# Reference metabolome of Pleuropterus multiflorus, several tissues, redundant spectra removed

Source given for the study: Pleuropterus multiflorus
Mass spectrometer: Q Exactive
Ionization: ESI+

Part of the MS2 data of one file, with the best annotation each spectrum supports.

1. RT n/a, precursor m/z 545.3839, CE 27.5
{"mz_values": [55.055, 67.055, 69.071, 79.055, 81.034, 81.071, 83.086, 91.055, 93.071, 95.050, 95.086, 97.102, 105.070, 107.086, 109.102, 117.070, 119.086, 121.102, 125.096, 131.086, 133.102, 145.101, 227.128, 267.159, 301.252, 335.258, 527.373, 545.384], "intensity_values": [2830, 5591, 1370, 3301, 2400, 4741, 1770, 2820, 3311, 1720, 3701, 1639, 2571, 2520, 2240, 1240, 1940, 1541, 1250, 2310, 1730, 1570, 1470, 2300, 1470, 1830, 6191, 10000], "assignment": ["C4H7+", "C5H7+", "C5H9+", "C6H7+", "C5H5O+", "C6H9+", "C6H11+", "C7H7+", "C7H9+", "C6H7O+", "C7H11+", "C7H13+", "C8H9+", "C8H11+", "C8H13+", "C9H9+", "C9H11+", "C9H13+", "C8H13O+", "C10H11+", "C10H13+", "C11H13+", "C12H19O4+", "C15H23O4+", "C21H33O+", "C21H35O3+", "C33H51O5+ loss of H2O", "C33H53O6+ precursor"]}
What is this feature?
Composition C33H53O6+; not identified further. Estimated probability 0.94.

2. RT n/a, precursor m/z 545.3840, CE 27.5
{"mz_values": [55.055, 67.055, 69.071, 79.055, 81.034, 81.071, 83.086, 91.055, 93.071, 95.050, 95.086, 97.102, 105.070, 107.086, 109.102, 117.070, 119.086, 121.102, 131.086, 133.101, 145.101, 147.117, 267.159, 301.252, 335.259, 453.337, 527.373, 545.384], "intensity_values": [2600, 4971, 1440, 2939, 2271, 4670, 1440, 2661, 3030, 1670, 3220, 1541, 2671, 2280, 1930, 1220, 2140, 1390, 1630, 1440, 1379, 1200, 1780, 1340, 1639, 1220, 5371, 10000], "assignment": ["C4H7+", "C5H7+", "C5H9+", "C6H7+", "C5H5O+", "C6H9+", "C6H11+", "C7H7+", "C7H9+", "C6H7O+", "C7H11+", "C7H13+", "C8H9+", "C8H11+", "C8H13+", "C9H9+", "C9H11+", "C9H13+", "C10H11+", "C10H13+", "C11H13+", "C11H15+", "C15H23O4+", "C21H33O+", "C21H35O3+", "C30H45O3+ loss of C3H8O3", "C33H51O5+ loss of H2O", "C33H53O6+ precursor"]}
Best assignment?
Composition C33H53O6+; not identified further. Estimated probability 0.94.

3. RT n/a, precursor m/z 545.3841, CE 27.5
{"mz_values": [55.055, 67.055, 69.071, 79.055, 81.034, 81.071, 83.086, 91.055, 93.071, 95.050, 95.086, 97.102, 105.070, 107.086, 109.102, 119.086, 121.102, 131.086, 133.101, 135.117, 147.117, 160.076, 179.143, 267.158, 277.216, 335.259, 527.373, 545.385], "intensity_values": [2271, 5239, 1740, 3701, 2380, 5249, 1689, 3291, 4131, 2010, 3411, 1250, 2561, 2549, 1810, 1801, 1710, 1520, 1440, 1440, 1170, 1130, 2371, 1379, 1720, 1200, 3459, 10000], "assignment": ["C4H7+", "C5H7+", "C5H9+", "C6H7+", "C5H5O+", "C6H9+", "C6H11+", "C7H7+", "C7H9+", "C6H7O+", "C7H11+", "C7H13+", "C8H9+", "C8H11+", "C8H13+", "C9H11+", "C9H13+", "C10H11+", "C10H13+", "C10H15+", "C11H15+", "", "C12H19O+", "", "C18H29O2+", "C21H35O3+", "C33H51O5+ loss of H2O", "C33H53O6+ precursor"]}
What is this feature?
Composition C33H53O6+; not identified further. Estimated probability 0.94.

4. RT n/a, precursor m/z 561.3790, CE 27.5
{"mz_values": [55.055, 57.035, 67.055, 69.071, 79.055, 81.071, 83.086, 91.055, 93.071, 95.086, 105.070, 107.086, 109.102, 117.070, 119.086, 121.101, 131.086, 133.102, 135.117, 145.101, 163.112, 181.122, 227.128, 261.222, 283.154, 335.258, 543.368, 561.379], "intensity_values": [3091, 1400, 8872, 2280, 8389, 10000, 1810, 5498, 9829, 8452, 3989, 5239, 3081, 2180, 2419, 3999, 3091, 2561, 6118, 5190, 5820, 1440, 9868, 2260, 6880, 8579, 8130, 4099], "assignment": ["C4H7+", "C3H5O+", "C5H7+", "C5H9+", "C6H7+", "C6H9+", "C6H11+", "C7H7+", "C7H9+", "C7H11+", "C8H9+", "C8H11+", "C8H13+", "C9H9+", "C9H11+", "C9H13+", "C10H11+", "C10H13+", "C10H15+", "C11H13+", "C11H15O+", "C11H17O2+", "C12H19O4+", "C18H29O+", "C15H23O5+", "C21H35O3+", "C33H51O6+ loss of H2O", "C33H53O7+ precursor"]}
Which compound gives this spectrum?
Composition C33H53O7+; not identified further. Estimated probability 0.96.

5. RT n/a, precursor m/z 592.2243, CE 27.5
{"mz_values": [61.029, 69.034, 81.034, 85.029, 97.029, 109.029, 119.050, 127.039, 145.049, 147.044, 151.039, 165.055, 169.050, 175.039, 183.066, 193.050, 197.045, 211.060, 265.107, 283.117, 373.113, 427.160], "intensity_values": [150, 530, 190, 1110, 390, 120, 160, 250, 210, 660, 100, 250, 220, 290, 110, 1650, 330, 10000, 880, 150, 2539, 250], "assignment": ["", "C4H5O+", "", "C4H5O2+", "", "", "", "", "", "C9H7O2+", "", "", "", "", "", "C10H9O4+", "", "C10H11O5+", "C14H17O5+", "", "C16H21O10+", ""]}
Best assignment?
Ion formula probably C25H38NO15+. Estimated probability 0.65.

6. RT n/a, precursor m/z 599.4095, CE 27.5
{"mz_values": [67.055, 81.071, 91.055, 93.070, 95.086, 97.065, 105.070, 107.086, 119.086, 121.101, 123.081, 131.086, 133.101, 137.096, 139.112, 143.086, 145.101, 147.080, 151.075, 157.101, 165.091, 171.117, 181.122, 203.143, 221.154, 247.170, 299.201, 599.410], "intensity_values": [1230, 1190, 1650, 2800, 1960, 2020, 2561, 1940, 2469, 1700, 1660, 1080, 1250, 1120, 1100, 1281, 2290, 1949, 1320, 1830, 4009, 1250, 1870, 1560, 10000, 1060, 1270, 4431], "assignment": ["C5H7+", "C6H9+", "C7H7+", "C7H9+", "C7H11+", "C6H9O+", "C8H9+", "C8H11+", "C9H11+", "C9H13+", "C8H11O+", "C10H11+", "C10H13+", "C9H13O+", "C9H15O+", "C11H11+", "C11H13+", "C10H11O+", "C9H11O2+", "C12H13+", "C10H13O2+", "C13H15+", "C11H17O2+", "C14H19O+", "C14H21O2+", "C16H23O2+", "C20H27O2+", "C40H55O4+ precursor"]}
Best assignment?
Composition C40H55O4+; not identified further. Class: Prenol lipids. Estimated probability 0.96.

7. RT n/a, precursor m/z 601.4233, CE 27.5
{"mz_values": [67.055, 79.055, 81.071, 91.055, 93.070, 95.086, 105.070, 107.086, 109.102, 119.086, 121.101, 131.086, 133.101, 142.078, 143.086, 145.101, 157.101, 159.117, 165.091, 167.107, 169.101, 171.117, 183.117, 197.132, 209.133, 221.154, 353.244, 601.424], "intensity_values": [3301, 2891, 4270, 5620, 6880, 3850, 10000, 7549, 2820, 9839, 6968, 4939, 5308, 2590, 3721, 6802, 6079, 3799, 2830, 3889, 3250, 3579, 2549, 2500, 2450, 5801, 2820, 2830], "assignment": ["C5H7+", "C6H7+", "C6H9+", "C7H7+", "C7H9+", "C7H11+", "C8H9+", "C8H11+", "C8H13+", "C9H11+", "C9H13+", "C10H11+", "C10H13+", "C11H10+•", "C11H11+", "C11H13+", "C12H13+", "C12H15+", "C10H13O2+", "C10H15O2+", "C13H13+", "C13H15+", "C14H15+", "C15H17+", "C16H17+", "C14H21O2+", "", "C40H57O4+ precursor"]}
What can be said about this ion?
Composition C40H57O4+; not identified further. Estimated probability 0.99.

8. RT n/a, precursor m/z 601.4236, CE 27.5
{"mz_values": [67.055, 79.055, 81.071, 91.055, 93.070, 95.050, 95.086, 105.070, 107.086, 109.102, 117.070, 119.086, 121.102, 131.086, 133.101, 143.086, 145.101, 157.101, 159.117, 167.107, 169.101, 171.117, 173.133, 183.117, 195.117, 197.132, 209.133, 233.154], "intensity_values": [2571, 3569, 4070, 6099, 7598, 2400, 3420, 10000, 7651, 3850, 2419, 8921, 7729, 4890, 6792, 4490, 7578, 5752, 3730, 6938, 2700, 3359, 3191, 2791, 2571, 2529, 2891, 3020], "assignment": ["C5H7+", "C6H7+", "C6H9+", "C7H7+", "C7H9+", "C6H7O+", "C7H11+", "C8H9+", "C8H11+", "C8H13+", "C9H9+", "C9H11+", "C9H13+", "C10H11+", "C10H13+", "C11H11+", "C11H13+", "C12H13+", "C12H15+", "C10H15O2+", "C13H13+", "C13H15+", "C13H17+", "C14H15+", "C15H15+", "C15H17+", "C16H17+", "C15H21O2+"]}
Identity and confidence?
Composition C40H57O4+; not identified further. Estimated probability 0.99.

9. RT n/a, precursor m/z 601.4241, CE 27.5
{"mz_values": [67.055, 79.055, 81.071, 91.055, 93.070, 95.086, 105.070, 107.086, 109.102, 119.086, 121.102, 123.081, 131.086, 133.101, 137.096, 143.086, 145.101, 147.081, 151.076, 157.101, 159.117, 165.091, 183.117, 203.144, 221.154, 491.353, 583.418, 601.426], "intensity_values": [1730, 1350, 2549, 2871, 3479, 2271, 4661, 2330, 1580, 4500, 2820, 1710, 1810, 2440, 1710, 1860, 3040, 1949, 1429, 1790, 1740, 5811, 1310, 1560, 10000, 1390, 1510, 5928], "assignment": ["C5H7+", "C6H7+", "C6H9+", "C7H7+", "C7H9+", "C7H11+", "C8H9+", "C8H11+", "C8H13+", "C9H11+", "C9H13+", "C8H11O+", "C10H11+", "C10H13+", "C9H13O+", "C11H11+", "C11H13+", "C10H11O+", "C9H11O2+", "C12H13+", "C12H15+", "C10H13O2+", "C14H15+", "C14H19O+", "C14H21O2+", "C33H47O3+ loss of C7H10O", "C40H55O3+ loss of H2O", "C40H57O4+ precursor"]}
What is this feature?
Composition C40H57O4+; not identified further. Class: Prenol lipids. Estimated probability 0.98.

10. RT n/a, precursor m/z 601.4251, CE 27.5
{"mz_values": [55.055, 67.055, 79.055, 81.071, 83.086, 91.055, 93.070, 95.050, 95.086, 105.070, 107.086, 109.102, 119.086, 121.102, 131.086, 133.101, 143.086, 145.101, 157.101, 159.117, 167.107, 169.101, 171.117, 173.133, 197.133, 221.154, 233.154, 601.425], "intensity_values": [3530, 3550, 3269, 5610, 4490, 6421, 6270, 2749, 4141, 10000, 7319, 3950, 8540, 7021, 4570, 6079, 3621, 7290, 5762, 3730, 4790, 2971, 3740, 3049, 2649, 2620, 3379, 4761], "assignment": ["C4H7+", "C5H7+", "C6H7+", "C6H9+", "C6H11+", "C7H7+", "C7H9+", "C6H7O+", "C7H11+", "C8H9+", "C8H11+", "C8H13+", "C9H11+", "C9H13+", "C10H11+", "C10H13+", "C11H11+", "C11H13+", "C12H13+", "C12H15+", "C10H15O2+", "C13H13+", "C13H15+", "C13H17+", "C15H17+", "C14H21O2+", "C15H21O2+", "C40H57O4+ precursor"]}
What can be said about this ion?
Composition C40H57O4+; not identified further. Estimated probability 0.99.

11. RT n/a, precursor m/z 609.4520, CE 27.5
{"mz_values": [55.055, 67.055, 69.071, 79.055, 81.071, 91.055, 93.071, 95.013, 95.050, 95.086, 97.065, 105.070, 107.050, 107.086, 109.101, 117.070, 119.086, 121.102, 131.086, 133.101, 135.117, 145.101, 147.117, 159.117, 179.143, 219.175, 275.201, 609.452], "intensity_values": [2340, 5239, 3291, 5898, 7090, 5952, 5620, 1050, 1130, 4460, 1580, 6660, 1390, 2400, 920, 1400, 3350, 1620, 2350, 4009, 1200, 1780, 1550, 1360, 1700, 1110, 9331, 10000], "assignment": ["C4H7+", "C5H7+", "C5H9+", "C6H7+", "C6H9+", "C7H7+", "C7H9+", "C5H3O2+", "C6H7O+", "C7H11+", "C6H9O+", "C8H9+", "C7H7O+", "C8H11+", "C8H13+", "C9H9+", "C9H11+", "C9H13+", "C10H11+", "C10H13+", "C10H15+", "C11H13+", "C11H15+", "C12H15+", "C12H19O+", "C15H23O+", "C18H27O2+", "C39H61O5+ precursor"]}
What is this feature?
Composition C39H61O5+; not identified further. Estimated probability 0.93.

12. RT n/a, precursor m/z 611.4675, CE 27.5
{"mz_values": [55.055, 67.055, 69.071, 79.055, 81.071, 91.055, 93.070, 95.086, 105.070, 107.086, 109.102, 117.070, 119.086, 121.101, 131.086, 133.101, 135.117, 143.086, 145.101, 147.117, 159.117, 161.132, 171.117, 173.133, 259.206, 333.242, 335.258, 611.467], "intensity_values": [1390, 3879, 1400, 2791, 4080, 2690, 3401, 3330, 2480, 2209, 1110, 1110, 2321, 1420, 2030, 1851, 930, 1030, 1730, 1490, 1460, 930, 980, 1060, 1600, 1030, 1920, 10000], "assignment": ["C4H7+", "C5H7+", "C5H9+", "C6H7+", "C6H9+", "C7H7+", "C7H9+", "C7H11+", "C8H9+", "C8H11+", "C8H13+", "C9H9+", "C9H11+", "C9H13+", "C10H11+", "C10H13+", "C10H15+", "C11H11+", "C11H13+", "C11H15+", "C12H15+", "C12H17+", "C13H15+", "C13H17+", "C18H27O+", "C21H33O3+", "C21H35O3+", "C39H63O5+ precursor"]}
Best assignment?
Composition C39H63O5+; not identified further. Estimated probability 0.99.

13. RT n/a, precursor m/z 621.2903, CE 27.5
{"mz_values": [67.055, 79.055, 81.034, 81.071, 91.055, 93.070, 95.086, 105.070, 107.086, 109.102, 119.086, 127.039, 131.086, 133.101, 155.034, 169.050, 179.034, 185.044, 197.045, 221.045, 265.107, 275.201, 305.138, 399.217, 417.228, 441.227, 459.235, 603.280], "intensity_values": [7769, 4980, 5591, 7290, 4590, 4541, 3340, 4810, 2681, 2729, 3401, 2310, 2671, 3110, 3850, 2240, 4690, 3650, 10000, 3721, 2300, 4199, 2240, 5020, 2480, 4619, 3081, 2330], "assignment": ["C5H7+", "C6H7+", "C5H5O+", "C6H9+", "C7H7+", "C7H9+", "C7H11+", "C8H9+", "C8H11+", "C8H13+", "C9H11+", "C6H7O3+", "C10H11+", "C10H13+", "C7H7O4+", "C8H9O4+", "C9H7O4+", "C8H9O5+", "C9H9O5+", "C11H9O5+", "C14H17O5+", "C18H27O2+", "C17H21O5+", "C24H31O5+", "C24H33O6+", "C26H33O6+ loss of C6H12O6", "", "C32H43O11+ loss of H2O"]}
What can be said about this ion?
Composition C32H45O12+; not identified further. Estimated probability 0.99.

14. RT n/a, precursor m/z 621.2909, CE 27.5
{"mz_values": [55.055, 67.055, 79.055, 81.034, 81.071, 91.055, 93.071, 95.086, 105.070, 107.086, 109.029, 119.086, 127.039, 131.086, 133.102, 145.101, 155.034, 179.034, 185.045, 197.045, 207.066, 225.076, 237.075, 265.107, 275.201, 399.217, 441.228, 603.280], "intensity_values": [2930, 7939, 6050, 6582, 9648, 7529, 6328, 5479, 7178, 4470, 3601, 4890, 3110, 3879, 5098, 3301, 4370, 3831, 6089, 10000, 3010, 3181, 3140, 4561, 6592, 5601, 4990, 3320], "assignment": ["C4H7+", "C5H7+", "C6H7+", "C5H5O+", "C6H9+", "C7H7+", "C7H9+", "C7H11+", "C8H9+", "C8H11+", "C6H5O2+", "C9H11+", "C6H7O3+", "C10H11+", "C10H13+", "C11H13+", "C7H7O4+", "C9H7O4+", "C8H9O5+", "C9H9O5+", "C11H11O4+", "C11H13O5+", "C12H13O5+", "C14H17O5+", "C18H27O2+", "C24H31O5+", "C26H33O6+ loss of C6H12O6", "C32H43O11+ loss of H2O"]}
Identity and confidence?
Composition C32H45O12+; not identified further. Estimated probability 0.99.

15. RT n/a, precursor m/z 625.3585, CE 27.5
{"mz_values": [55.055, 67.055, 69.071, 79.055, 81.071, 83.086, 91.055, 93.071, 95.086, 105.070, 107.086, 109.102, 117.070, 119.086, 121.101, 129.070, 131.086, 133.101, 143.086, 145.101, 157.101, 159.117, 171.117, 353.248, 371.258, 389.269, 445.295, 463.306], "intensity_values": [860, 2460, 1070, 1840, 2610, 650, 2480, 2080, 1630, 2681, 1250, 590, 1360, 1770, 760, 930, 2430, 1100, 1070, 1220, 740, 810, 540, 1200, 1510, 1591, 10000, 5508], "assignment": ["C4H7+", "C5H7+", "C5H9+", "C6H7+", "C6H9+", "C6H11+", "C7H7+", "C7H9+", "C7H11+", "C8H9+", "C8H11+", "C8H13+", "C9H9+", "C9H11+", "C9H13+", "C10H9+", "C10H11+", "C10H13+", "C11H11+", "C11H13+", "C12H13+", "C12H15+", "C13H15+", "C24H33O2+", "C24H35O3+", "C24H37O4+", "C27H41O5+ loss of C6H12O6", "C27H43O6+ loss of C6H10O5"]}
Which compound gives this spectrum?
Composition C33H53O11+; not identified further. Estimated probability 0.99.

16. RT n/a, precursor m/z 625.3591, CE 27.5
{"mz_values": [55.055, 67.055, 69.071, 79.055, 81.034, 81.071, 83.086, 91.055, 93.071, 95.086, 105.071, 107.086, 109.102, 117.070, 119.086, 121.102, 129.070, 131.086, 133.102, 143.086, 145.101, 159.117, 171.117, 353.247, 371.258, 389.270, 445.296, 463.306], "intensity_values": [1260, 3210, 1170, 2290, 640, 3220, 720, 3159, 2859, 1990, 2649, 1460, 680, 1570, 1880, 1110, 1190, 2440, 1379, 1100, 1610, 760, 650, 1170, 1591, 1820, 10000, 6948], "assignment": ["C4H7+", "C5H7+", "C5H9+", "C6H7+", "C5H5O+", "C6H9+", "C6H11+", "C7H7+", "C7H9+", "C7H11+", "C8H9+", "C8H11+", "C8H13+", "C9H9+", "C9H11+", "C9H13+", "C10H9+", "C10H11+", "C10H13+", "C11H11+", "C11H13+", "C12H15+", "C13H15+", "C24H33O2+", "C24H35O3+", "C24H37O4+", "C27H41O5+ loss of C6H12O6", "C27H43O6+ loss of C6H10O5"]}
Best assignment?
Composition C33H53O11+; not identified further. Estimated probability 0.99.

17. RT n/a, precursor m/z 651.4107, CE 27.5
{"mz_values": [55.055, 67.055, 69.034, 69.071, 79.055, 81.034, 81.071, 83.050, 83.086, 91.055, 93.071, 95.086, 97.029, 97.102, 105.070, 107.086, 109.102, 119.086, 121.102, 131.086, 173.117, 227.127, 229.144, 335.259, 337.274, 369.243, 633.401, 651.412], "intensity_values": [2920, 10000, 2571, 1340, 3560, 5039, 6011, 2271, 1541, 3091, 3579, 3650, 1420, 1429, 2360, 2410, 6631, 2350, 2000, 1490, 1700, 1290, 3110, 2070, 1260, 1479, 3669, 2260], "assignment": ["C4H7+", "C5H7+", "C4H5O+", "C5H9+", "C6H7+", "C5H5O+", "C6H9+", "C5H7O+", "C6H11+", "C7H7+", "C7H9+", "C7H11+", "C5H5O2+", "C7H13+", "C8H9+", "C8H11+", "C8H13+", "C9H11+", "C9H13+", "C10H11+", "C9H17O3+", "C12H19O4+", "C12H21O4+", "C21H35O3+", "C21H37O3+", "C24H33O3+", "C36H57O9+ loss of H2O", "C36H59O10+ precursor"]}
What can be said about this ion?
Composition C36H59O10+; not identified further. Estimated probability 0.99.

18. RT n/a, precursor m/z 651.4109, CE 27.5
{"mz_values": [55.055, 57.034, 67.055, 69.034, 69.071, 79.055, 81.034, 81.071, 83.050, 83.086, 91.055, 93.071, 95.086, 97.029, 97.102, 105.070, 107.086, 109.102, 117.070, 119.086, 121.102, 131.086, 145.102, 173.117, 227.128, 229.144, 633.401, 651.410], "intensity_values": [2810, 1360, 10000, 2280, 1630, 2700, 4319, 5698, 1750, 1450, 3081, 3779, 4021, 1470, 1390, 2140, 2450, 7021, 1390, 2340, 1980, 1660, 1379, 1870, 1500, 4331, 3711, 2240], "assignment": ["C4H7+", "C3H5O+", "C5H7+", "C4H5O+", "C5H9+", "C6H7+", "C5H5O+", "C6H9+", "C5H7O+", "C6H11+", "C7H7+", "C7H9+", "C7H11+", "C5H5O2+", "C7H13+", "C8H9+", "C8H11+", "C8H13+", "C9H9+", "C9H11+", "C9H13+", "C10H11+", "C11H13+", "C9H17O3+", "C12H19O4+", "C12H21O4+", "C36H57O9+ loss of H2O", "C36H59O10+ precursor"]}
What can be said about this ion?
Composition C36H59O10+; not identified further. Estimated probability 0.99.

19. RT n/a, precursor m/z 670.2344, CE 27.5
{"mz_values": [69.034, 85.029, 91.055, 97.029, 119.050, 127.039, 145.050, 147.044, 165.055, 180.087, 213.091, 329.102], "intensity_values": [160, 740, 470, 240, 1340, 160, 270, 10000, 510, 190, 510, 190], "assignment": ["", "C4H5O2+", "C7H7+", "", "C8H7O+", "", "", "C9H7O2+", "C9H9O3+", "", "C14H13O2+", ""]}
What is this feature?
Ion C30H40NO16+, likely [M+NH4]+ of C30H36O16; structure open. Estimated probability 0.98.

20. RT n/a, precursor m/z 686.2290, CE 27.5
{"mz_values": [69.034, 81.034, 85.029, 91.055, 97.029, 107.050, 109.029, 119.049, 123.044, 127.039, 135.044, 145.050, 147.044, 163.039, 165.070, 180.087, 183.081, 207.081, 211.075, 229.086, 235.076, 253.086, 263.071, 281.081, 291.065, 309.076, 327.086, 345.097], "intensity_values": [690, 380, 2549, 850, 850, 1281, 640, 2419, 380, 560, 1210, 910, 1680, 1490, 670, 510, 1390, 550, 980, 10000, 1479, 980, 3000, 3081, 1010, 4099, 2020, 370], "assignment": ["C4H5O+", "", "C4H5O2+", "C7H7+", "C5H5O2+", "C7H7O+", "C6H5O2+", "C8H7O+", "", "C6H7O3+", "C8H7O2+", "C6H9O4+", "C9H7O2+", "C9H7O3+", "C13H9+", "C6H14NO5+", "C13H11O+", "C15H11O+", "C14H11O2+", "C14H13O3+", "C16H11O2+", "C16H13O3+", "C17H11O3+", "C17H13O4+", "C18H11O4+", "C18H13O5+", "C18H15O6+", ""]}
Best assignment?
Ion C30H40NO17+, likely [M+NH4]+ of C30H36O17; structure open. Class: Stilbenes. Estimated probability 0.99.

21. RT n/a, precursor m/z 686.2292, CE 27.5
{"mz_values": [57.034, 61.029, 69.034, 81.034, 85.029, 89.039, 91.055, 97.029, 107.050, 109.029, 117.034, 119.049, 123.044, 127.039, 135.044, 145.029, 145.049, 147.044, 163.039, 165.055, 180.087, 181.050, 229.086, 263.070, 281.081, 309.074, 327.087, 345.097], "intensity_values": [120, 170, 350, 160, 1460, 260, 470, 480, 260, 230, 400, 1620, 130, 330, 1070, 890, 510, 9492, 10000, 1450, 410, 1160, 900, 190, 200, 250, 170, 220], "assignment": ["", "", "", "", "C4H5O2+", "", "C7H7+", "C5H5O2+", "", "", "C8H5O+", "C8H7O+", "", "", "C8H7O2+", "C9H5O2+", "C6H9O4+", "C9H7O2+", "C9H7O3+", "C9H9O3+", "C6H14NO5+", "C9H9O4+", "C14H13O3+", "", "", "", "", ""]}
Best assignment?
Ion C30H40NO17+, likely [M+NH4]+ of C30H36O17; structure open. Estimated probability 0.99.

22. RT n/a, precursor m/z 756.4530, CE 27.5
{"mz_values": [55.055, 67.055, 69.071, 79.055, 81.071, 83.086, 91.055, 93.070, 95.050, 95.086, 97.102, 105.070, 107.086, 109.102, 117.070, 119.086, 121.102, 131.086, 133.101, 149.133, 195.138, 223.133, 253.144, 269.175, 273.185, 291.195, 365.232, 559.363], "intensity_values": [1689, 4099, 2490, 2539, 4680, 1150, 2100, 3010, 650, 1379, 760, 1310, 2100, 850, 780, 790, 790, 940, 1500, 840, 670, 1160, 780, 4661, 1110, 6299, 3960, 10000], "assignment": ["C4H7+", "C5H7+", "C5H9+", "C6H7+", "C6H9+", "C6H11+", "C7H7+", "C7H9+", "C6H7O+", "C7H11+", "C7H13+", "C8H9+", "C8H11+", "C8H13+", "C9H9+", "C9H11+", "C9H13+", "C10H11+", "C10H13+", "C11H17+", "C12H19O2+", "C13H19O3+", "C14H21O4+", "C15H25O4+", "C18H25O2+", "C18H27O3+", "C21H33O5+", "C33H51O7+ loss of C6H15NO6"]}
Annotation?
Ion C39H66NO13+, likely [M+NH4]+ of C39H62O13; structure open. Estimated probability 0.94.
